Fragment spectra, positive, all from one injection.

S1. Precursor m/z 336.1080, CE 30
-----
146.0601	215 C9H8NO+
160.0757	999 C10H10NO+
174.0550	81 C10H8NO2+
183.0845	30
192.0654	43 C10H10NO3+
336.1079	65 C16H18NO7+ precursor
-----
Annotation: Composition C16H18NO7+; not identified further. Estimated probability 0.98. Eluted at 105 s.

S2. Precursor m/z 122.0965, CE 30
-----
79.0542	16 C6H7+ (C2H5N lost)
94.0656	8 C6H8N+ (C2H4 lost)
98.8655	7
122.0965	999 C8H12N+ precursor
-----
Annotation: Composition C8H12N+; not identified further. Estimated probability 0.99. Eluted at 107 s.

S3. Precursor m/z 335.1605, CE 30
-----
89.0595	48
122.0601	99 C7H8NO+
136.0757	57 C8H10NO+
160.0755	101 C10H10NO+
164.0706	936 C9H10NO2+
182.0814	999 C9H12NO3+
212.9693	107
-----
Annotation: Composition C17H23N2O5+; not identified further. Estimated probability 0.97. Eluted at 104 s.
Structure candidates for C17H22N2O5 [M+H]+, most likely first: CC(=O)c1c(C)[nH]c(C(=O)N2CC3COCCC3(C(=O)O)C2)c1C, p=0.34; none of these, p=0.66

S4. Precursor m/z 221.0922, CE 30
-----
146.0602	33
162.0551	58 C9H8NO2+ (C2H5NO lost)
176.0707	999 C10H10NO2+ (CH3NO lost)
204.0657	200 C11H10NO3+ (NH3 lost)
204.1126	41
221.0928	47 C11H13N2O3+ precursor
-----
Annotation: Ion C11H13N2O3+, likely [M+H]+ of C11H12N2O3; structure open. Estimated probability 0.98. Eluted at 101 s.
Structure candidates for C11H12N2O3 [M+H]+, most likely first: 5-hydroxy-l-tryptophan, NC(Cc1c[nH]c2ccc(O)cc12)C(=O)O, p=0.24; 2-(5-methoxy-2-oxo-1,3-dihydroindol-3-yl)acetamide, COc1ccc2c(c1)C(CC(N)=O)C(=O)N2, p=0.05; 2-(6-hydroxy-5-methoxy-1H-indol-3-yl)acetamide, COc1cc2c(CC(N)=O)c[nH]c2cc1O, p=0.05; none of these, p=0.66

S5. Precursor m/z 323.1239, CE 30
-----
130.0652	999 C9H8N+
306.0974	59 C15H16NO6+ (NH3 lost)
-----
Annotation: Composition C15H19N2O6+; not identified further. Estimated probability 0.96. Eluted at 101 s.
Structure candidates for C15H15NO6 [M+NH4]+, most likely first: O=C1OC2C(O)COC2(O)C1(O)Cc1c[nH]c2ccccc12, p=0.30; O=C1OC2C(O)COC2(OCc2c[nH]c3ccccc23)C1O, p=0.10; none of these, p=0.60

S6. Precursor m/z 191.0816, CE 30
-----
146.0601	999 C9H8NO+ (CH3NO lost)
174.0551	214 C10H8NO2+ (NH3 lost)
191.0816	93 C10H11N2O2+ precursor
-----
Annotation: Composition C10H11N2O2+; not identified further. Class: Indoles and derivatives. Estimated probability 1.00. Eluted at 101 s.

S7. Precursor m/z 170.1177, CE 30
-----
55.0546	276 C4H7+
79.0544	247 C6H7+ (C3H9NO2 lost)
83.0856	602 C6H11+ (C3H5NO2 lost)
97.1013	947 C7H13+ (C2H3NO2 lost)
107.0856	783 C8H11+ (CH5NO2 lost)
124.1122	377 C8H14N+ (CH2O2 lost)
125.0963	999 C8H13O+ (CH3NO lost)
135.0805	475 C9H11O+ (H2O + NH3 lost)
142.1228	416 C8H16NO+ (CO lost)
170.1175	896 C9H16NO2+ precursor
-----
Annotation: Composition C9H16NO2+; not identified further. Estimated probability 1.00. Eluted at 105 s.

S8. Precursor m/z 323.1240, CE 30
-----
130.0652	999 C9H8N+
306.0971	70 C15H16NO6+ (NH3 lost)
-----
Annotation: Composition C15H19N2O6+; not identified further. Estimated probability 0.99. Eluted at 97 s.
Structure candidates for C15H15NO6 [M+NH4]+, most likely first: O=C1OC2C(O)COC2(O)C1(O)Cc1c[nH]c2ccccc12, p=0.18; O=C1OC2C(O)COC2(OCc2c[nH]c3ccccc23)C1O, p=0.06; none of these, p=0.76

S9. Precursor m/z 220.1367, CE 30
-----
69.0700	201 C5H9+
129.0530	69
137.0963	46 C9H13O+ (CH9NOS lost)
139.1121	47 C9H15O+ (CH7NOS lost)
146.0602	61
147.0637	182
175.1152	65 C9H19OS+ (CH3NO lost)
188.0355	65
203.1102	999 C10H19O2S+ (NH3 lost)
220.1368	148 C10H22NO2S+ precursor
-----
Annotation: Composition C10H22NO2S+; not identified further. Estimated probability 0.94. Eluted at 100 s.

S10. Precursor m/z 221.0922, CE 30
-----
162.0550	63 C9H8NO2+ (C2H5NO lost)
176.0707	999 C10H10NO2+ (CH3NO lost)
204.0657	195 C11H10NO3+ (NH3 lost)
221.0925	45 C11H13N2O3+ precursor
-----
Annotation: Ion C11H13N2O3+, likely [M+H]+ of C11H12N2O3; structure open. Estimated probability 0.98. Eluted at 108 s.
Structure candidates for C11H12N2O3 [M+H]+, most likely first: 5-hydroxy-l-tryptophan, NC(Cc1c[nH]c2ccc(O)cc12)C(=O)O, p=0.24; 2-(5-methoxy-2-oxo-1,3-dihydroindol-3-yl)acetamide, COc1ccc2c(c1)C(CC(N)=O)C(=O)N2, p=0.05; 2-(6-hydroxy-5-methoxy-1H-indol-3-yl)acetamide, COc1cc2c(CC(N)=O)c[nH]c2cc1O, p=0.05; none of these, p=0.66

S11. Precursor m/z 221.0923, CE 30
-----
162.0550	63 C9H8NO2+ (C2H5NO lost)
176.0707	999 C10H10NO2+ (CH3NO lost)
204.0657	186 C11H10NO3+ (NH3 lost)
221.0924	43 C11H13N2O3+ precursor
-----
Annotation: Ion C11H13N2O3+, likely [M+H]+ of C11H12N2O3; structure open. Estimated probability 0.98. Eluted at 105 s.
Structure candidates for C11H12N2O3 [M+H]+, most likely first: 5-hydroxy-l-tryptophan, NC(Cc1c[nH]c2ccc(O)cc12)C(=O)O, p=0.24; 2-(5-methoxy-2-oxo-1,3-dihydroindol-3-yl)acetamide, COc1ccc2c(c1)C(CC(N)=O)C(=O)N2, p=0.05; 2-(6-hydroxy-5-methoxy-1H-indol-3-yl)acetamide, COc1cc2c(CC(N)=O)c[nH]c2cc1O, p=0.05; none of these, p=0.66

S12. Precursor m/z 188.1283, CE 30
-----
83.0856	96 C6H11+
97.1014	168 C7H13+ (C2H5NO3 lost)
107.0856	194 C8H11+ (CH7NO3 lost)
124.1123	143 C8H14N+ (CH2O2 + H2O lost)
125.0962	258 C8H13O+ (CH5NO2 lost)
135.0805	176 C9H11O+ (2 H2O + NH3 lost)
142.1227	182 C8H16NO+ (CH2O2 lost)
153.0914	162 C9H13O2+ (H2O + NH3 lost)
170.1177	999 C9H16NO2+ (H2O lost)
171.1013	52 C9H15O3+ (NH3 lost)
-----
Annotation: Ion C9H18NO3+, likely [M+H]+ of C9H17NO3; structure open. Class: Fatty Acyls. Estimated probability 0.98. Eluted at 107 s.
Structure candidates for C9H17NO3 [M+H]+, most likely first: 9-amino-9-oxononanoic acid, NC(=O)CCCCCCCC(=O)O, p=0.35; 8-amino-7-oxononanoic acid, CC(N)C(=O)CCCCCC(=O)O, p=0.07; 8-amino-2-methyl-8-oxooctanoic acid, CC(CCCCCC(N)=O)C(=O)O, p=0.05; none of these, p=0.53

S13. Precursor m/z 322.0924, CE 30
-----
146.0602	999 C9H8NO+
164.0707	82 C9H10NO2+
174.0552	55 C10H8NO2+
258.0769	35
276.0866	51 C14H14NO5+ (CH2O2 lost)
322.0923	271 C15H16NO7+ precursor
-----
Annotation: Composition C15H16NO7+; not identified further. Estimated probability 1.00. Eluted at 103 s.
Structure candidates, most likely first: O=C1OC2C(O)COC2(O)C1(O)Cc1c[nH]c2cccc(O)c12 as [M+H]+ (in silico), p=0.08; O=C(OC1=C(CO)N=C2C=CC=CC21)C1OC(O)(CO)C(O)C1O as [M+H-H2O]+, p=0.03; none of these, p=0.89

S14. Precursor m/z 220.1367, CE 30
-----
69.0701	173 C5H9+
95.0855	41 C7H11+
139.1118	39
175.1155	47 C9H19OS+ (CH3NO lost)
203.1102	999 C10H19O2S+ (NH3 lost)
220.1366	131 C10H22NO2S+ precursor
-----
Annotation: Composition C10H22NO2S+; not identified further. Estimated probability 0.94. Eluted at 104 s.

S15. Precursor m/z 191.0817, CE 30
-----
146.0602	999 C9H8NO+ (CH3NO lost)
174.0552	246 C10H8NO2+ (NH3 lost)
191.0813	50 C10H11N2O2+ precursor
-----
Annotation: Composition C10H11N2O2+; not identified further. Class: Indoles and derivatives. Estimated probability 1.00. Eluted at 94 s.

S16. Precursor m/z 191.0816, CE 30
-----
146.0601	999 C9H8NO+ (CH3NO lost)
174.0550	234 C10H8NO2+ (NH3 lost)
191.0815	61 C10H11N2O2+ precursor
-----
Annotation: Composition C10H11N2O2+; not identified further. Class: Indoles and derivatives. Estimated probability 1.00. Eluted at 98 s.

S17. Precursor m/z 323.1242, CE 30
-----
130.0653	999 C9H8N+
306.0975	68 C15H16NO6+ (NH3 lost)
-----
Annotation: Composition C15H19N2O6+; not identified further. Estimated probability 0.99. Eluted at 94 s.
Structure candidates for C15H15NO6 [M+NH4]+, most likely first: O=C1OC2C(O)COC2(O)C1(O)Cc1c[nH]c2ccccc12, p=0.18; O=C1OC2C(O)COC2(OCc2c[nH]c3ccccc23)C1O, p=0.06; none of these, p=0.76

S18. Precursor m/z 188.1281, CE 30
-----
83.0856	83 C6H11+
97.1014	162 C7H13+ (C2H5NO3 lost)
107.0856	219 C8H11+ (CH7NO3 lost)
124.1123	117 C8H14N+ (CH2O2 + H2O lost)
125.0963	258 C8H13O+ (CH5NO2 lost)
135.0805	198 C9H11O+ (2 H2O + NH3 lost)
142.1227	189 C8H16NO+ (CH2O2 lost)
152.1066	65 C9H14NO+ (2 H2O lost)
153.0911	142 C9H13O2+ (H2O + NH3 lost)
170.1176	999 C9H16NO2+ (H2O lost)
-----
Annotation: Ion C9H18NO3+, likely [M+H]+ of C9H17NO3; structure open. Class: Fatty Acyls. Estimated probability 0.98. Eluted at 103 s.
Structure candidates for C9H17NO3 [M+H]+, most likely first: 9-amino-9-oxononanoic acid, NC(=O)CCCCCCCC(=O)O, p=0.35; 8-amino-7-oxononanoic acid, CC(N)C(=O)CCCCCC(=O)O, p=0.07; 8-amino-2-methyl-8-oxooctanoic acid, CC(CCCCCC(N)=O)C(=O)O, p=0.05; none of these, p=0.53

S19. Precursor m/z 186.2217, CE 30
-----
57.0702	10 C4H9+
74.0965	11 C4H12N+
130.1591	62 C8H20N+ (C4H8 lost)
151.0755	9
186.2217	999 C12H28N+ precursor
-----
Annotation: Composition C12H28N+; not identified further. Class: Organonitrogen compounds. Estimated probability 1.00. Eluted at 101 s.

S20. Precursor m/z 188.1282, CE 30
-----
83.0856	96 C6H11+
97.1013	182 C7H13+ (C2H5NO3 lost)
107.0856	213 C8H11+ (CH7NO3 lost)
124.1123	119 C8H14N+ (CH2O2 + H2O lost)
125.0962	272 C8H13O+ (CH5NO2 lost)
135.0805	192 C9H11O+ (2 H2O + NH3 lost)
142.1228	233 C8H16NO+ (CH2O2 lost)
153.0912	163 C9H13O2+ (H2O + NH3 lost)
161.0294	712
170.1176	999 C9H16NO2+ (H2O lost)
-----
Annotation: Ion C9H18NO3+, likely [M+H]+ of C9H17NO3; structure open. Class: Fatty Acyls. Estimated probability 0.95. Eluted at 100 s.
Structure candidates for C9H17NO3 [M+H]+, most likely first: 9-amino-9-oxononanoic acid, NC(=O)CCCCCCCC(=O)O, p=0.34; 8-amino-7-oxononanoic acid, CC(N)C(=O)CCCCCC(=O)O, p=0.07; 8-amino-2-methyl-8-oxooctanoic acid, CC(CCCCCC(N)=O)C(=O)O, p=0.05; none of these, p=0.54

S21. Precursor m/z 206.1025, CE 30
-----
85.0648	999 C5H9O+
87.0077	194 C3H3O3+
142.0693	80
-----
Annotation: Composition C8H16NO5+; not identified further. Estimated probability 1.00. Eluted at 98 s.

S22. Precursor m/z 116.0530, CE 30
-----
59.9905	112 CH2NS+ (C4H8 lost)
70.0653	543 C4H8N+ (CH2S lost)
74.0965	58
82.0652	45 C5H8N+ (H2S lost)
86.0043	26
99.0266	36 C5H7S+ (NH3 lost)
116.0530	999 C5H10NS+ precursor
-----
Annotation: Ion C5H10NS+, likely [M+H]+ of C5H9NS; structure open. Estimated probability 0.93. Eluted at 95 s.
Structure candidates for C5H9NS [M+H]+, most likely first: 3-methylthiolan-2-imine, CC1CCSC1=N, p=0.24; 3-methylpyrrolidine-2-thione, CC1CCNC1=S, p=0.11; piperidine-2-thione, S=C1CCCCN1, p=0.09; 4-methylthiolan-2-imine, CC1CSC(=N)C1, p=0.05; none of these, p=0.51

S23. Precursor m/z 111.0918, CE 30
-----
70.0652	95 C4H8N+ (C2H3N lost)
83.0605	22 C4H7N2+ (C2H4 lost)
93.0449	15
96.0680	36
111.0917	999 C6H11N2+ precursor
-----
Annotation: Composition C6H11N2+; not identified further. Estimated probability 0.99. Eluted at 98 s.

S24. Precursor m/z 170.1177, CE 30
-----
55.0546	293 C4H7+
79.0543	284 C6H7+ (C3H9NO2 lost)
83.0856	616 C6H11+ (C3H5NO2 lost)
97.1013	999 C7H13+ (C2H3NO2 lost)
107.0856	827 C8H11+ (CH5NO2 lost)
124.1122	422 C8H14N+ (CH2O2 lost)
125.0962	950 C8H13O+ (CH3NO lost)
135.0805	437 C9H11O+ (H2O + NH3 lost)
142.1228	432 C8H16NO+ (CO lost)
170.1174	851 C9H16NO2+ precursor
-----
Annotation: Composition C9H16NO2+; not identified further. Estimated probability 1.00. Eluted at 102 s.

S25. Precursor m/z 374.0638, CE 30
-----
205.0872	52
216.0510	148 C8H10NO6+
233.0809	166 C13H13O4+
251.0914	46 C13H15O5+
251.1557	24
279.0856	254 C14H15O6+ (C2H2KNO lost)
283.2655	37
374.0634	999 C16H17KNO7+ precursor
-----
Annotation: Composition C16H17KNO7+; not identified further. Another ion of the same compound would help confirm this. Estimated probability 0.98. Eluted at 102 s.

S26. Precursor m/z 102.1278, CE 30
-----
56.0499	8
58.0654	76 C3H8N+ (C3H8 lost)
60.0447	15
72.0809	30 C4H10N+ (C2H6 lost)
74.0965	182 C4H12N+ (C2H4 lost)
102.1278	999 C6H16N+ precursor
-----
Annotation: Ion C6H16N+, likely [M+H]+ of C6H15N; structure open. Class: Organonitrogen compounds. Estimated probability 0.92. Eluted at 98 s.
Structure candidates for C6H15N [M+H]+, most likely first: Triethylamine, CCN(CC)CC, p=0.45; none of these, p=0.55

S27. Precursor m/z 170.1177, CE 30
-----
55.0546	308 C4H7+
79.0544	262 C6H7+ (C3H9NO2 lost)
83.0856	634 C6H11+ (C3H5NO2 lost)
97.1013	999 C7H13+ (C2H3NO2 lost)
107.0856	866 C8H11+ (CH5NO2 lost)
124.1123	402 C8H14N+ (CH2O2 lost)
125.0962	887 C8H13O+ (CH3NO lost)
135.0805	504 C9H11O+ (H2O + NH3 lost)
142.1229	482 C8H16NO+ (CO lost)
170.1176	824 C9H16NO2+ precursor
-----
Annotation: Composition C9H16NO2+; not identified further. Estimated probability 1.00. Eluted at 95 s.

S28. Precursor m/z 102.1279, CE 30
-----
58.0655	71 C3H8N+ (C3H8 lost)
60.0446	9
60.0811	9 C3H10N+ (C3H6 lost)
72.0809	36 C4H10N+ (C2H6 lost)
74.0965	183 C4H12N+ (C2H4 lost)
102.1279	999 C6H16N+ precursor
-----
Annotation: Ion C6H16N+, likely [M+H]+ of C6H15N; structure open. Class: Organonitrogen compounds. Estimated probability 0.92. Eluted at 105 s.
Structure candidates for C6H15N [M+H]+, most likely first: Triethylamine, CCN(CC)CC, p=0.45; none of these, p=0.55

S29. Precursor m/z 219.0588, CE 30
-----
95.0492	100 C6H7O+
105.0448	44 C6H5N2+
128.0495	313 C9H6N+ (C2H5NOS lost)
141.0006	148
146.0601	999 C9H8NO+ (C2H3NS lost)
171.0556	41 C10H7N2O+ (CH4S lost)
179.0401	80
186.0792	34
187.0325	330 C10H7N2S+ (CH4O lost)
219.0583	102 C11H11N2OS+ precursor
-----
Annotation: Composition C11H11N2OS+; not identified further. Estimated probability 0.99. Eluted at 102 s.

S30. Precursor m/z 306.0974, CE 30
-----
130.0652	999 C9H8N+
-----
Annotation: Composition C15H16NO6+; not identified further. Another ion of the same compound would help confirm this. Estimated probability 0.95. Eluted at 97 s.

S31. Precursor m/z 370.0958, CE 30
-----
69.0336	52 C4H5O+
146.0601	999 C9H8NO+
174.0552	435 C10H8NO2+
192.0657	288 C10H10NO3+
208.0690	51
216.0370	63
-----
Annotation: Ion C16H20NO7S+, likely [M+H]+ of C16H19NO7S; structure open. Estimated probability 0.95. Eluted at 106 s.

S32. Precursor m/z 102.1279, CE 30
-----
56.0498	7
58.0655	74 C3H8N+ (C3H8 lost)
60.0447	20
72.0809	30 C4H10N+ (C2H6 lost)
74.0965	187 C4H12N+ (C2H4 lost)
102.1279	999 C6H16N+ precursor
-----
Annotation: Composition C6H16N+; not identified further. Class: Organonitrogen compounds. Estimated probability 1.00. Eluted at 95 s.

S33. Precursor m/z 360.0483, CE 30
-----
55.9358	31
66.9811	30
101.0593	32 C5H9O2+
285.0384	29
360.0480	999 C15H15KNO7+ precursor
-----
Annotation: Composition C15H15KNO7+; not identified further. Another ion of the same compound would help confirm this. Estimated probability 0.98. Eluted at 104 s.

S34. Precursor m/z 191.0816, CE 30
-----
146.0601	999 C9H8NO+ (CH3NO lost)
174.0551	251 C10H8NO2+ (NH3 lost)
191.0816	44 C10H11N2O2+ precursor
-----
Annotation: Composition C10H11N2O2+; not identified further. Class: Indoles and derivatives. Estimated probability 1.00. Eluted at 105 s.

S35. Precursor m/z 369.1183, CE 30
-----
69.0336	69 C4H5O+
127.0393	77 C6H7O3+
147.0443	84 C9H7O2+
175.0391	354 C10H7O3+
207.0656	999 C11H11O4+
217.7443	37
217.7667	30
351.1076	41 C17H19O8+ (H2O lost)
-----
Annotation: Composition C17H21O9+; not identified further. Class: Cinnamic acids and derivatives. Estimated probability 1.00. Eluted at 93 s.

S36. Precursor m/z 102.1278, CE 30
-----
58.0654	69 C3H8N+ (C3H8 lost)
60.0447	9
72.0809	28 C4H10N+ (C2H6 lost)
74.0965	179 C4H12N+ (C2H4 lost)
102.1278	999 C6H16N+ precursor
-----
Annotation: Ion C6H16N+, likely [M+H]+ of C6H15N; structure open. Class: Organonitrogen compounds. Estimated probability 0.92. Eluted at 101 s.
Structure candidates for C6H15N [M+H]+, most likely first: Triethylamine, CCN(CC)CC, p=0.45; none of these, p=0.55

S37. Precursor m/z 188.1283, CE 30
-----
83.0856	86 C6H11+
97.1012	196 C7H13+ (C2H5NO3 lost)
107.0857	202 C8H11+ (CH7NO3 lost)
124.1123	153 C8H14N+ (CH2O2 + H2O lost)
125.0961	275 C8H13O+ (CH5NO2 lost)
135.0805	180 C9H11O+ (2 H2O + NH3 lost)
142.1227	193 C8H16NO+ (CH2O2 lost)
153.0913	189 C9H13O2+ (H2O + NH3 lost)
161.0294	103
170.1177	999 C9H16NO2+ (H2O lost)
-----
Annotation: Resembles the [M+H]+ spectrum of Azelaic acid (O=C(O)CCCCCCCC(=O)O, m/z 189.1121); the precursor differs by +HN -O. That gives C9H17NO3 ([M+H]+). Treat the relationship as a lead only. Eluted at 96 s.

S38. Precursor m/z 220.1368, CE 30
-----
69.0700	183 C5H9+
95.0852	45 C7H11+
111.1170	43 C8H15+
121.1013	33
137.0963	41 C9H13O+ (CH9NOS lost)
139.1119	43 C9H15O+ (CH7NOS lost)
175.1153	68 C9H19OS+ (CH3NO lost)
203.1101	999 C10H19O2S+ (NH3 lost)
220.1365	164 C10H22NO2S+ precursor
-----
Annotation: Composition C10H22NO2S+; not identified further. Estimated probability 0.94. Eluted at 108 s.

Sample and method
Sample origin: Arabidopsis thaliana
Acquired on: Thermo Q Exactive HF hybrid Orbitrap
Sample: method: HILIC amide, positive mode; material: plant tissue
Title: Arabidopsis Nit1 knockout metabolomics
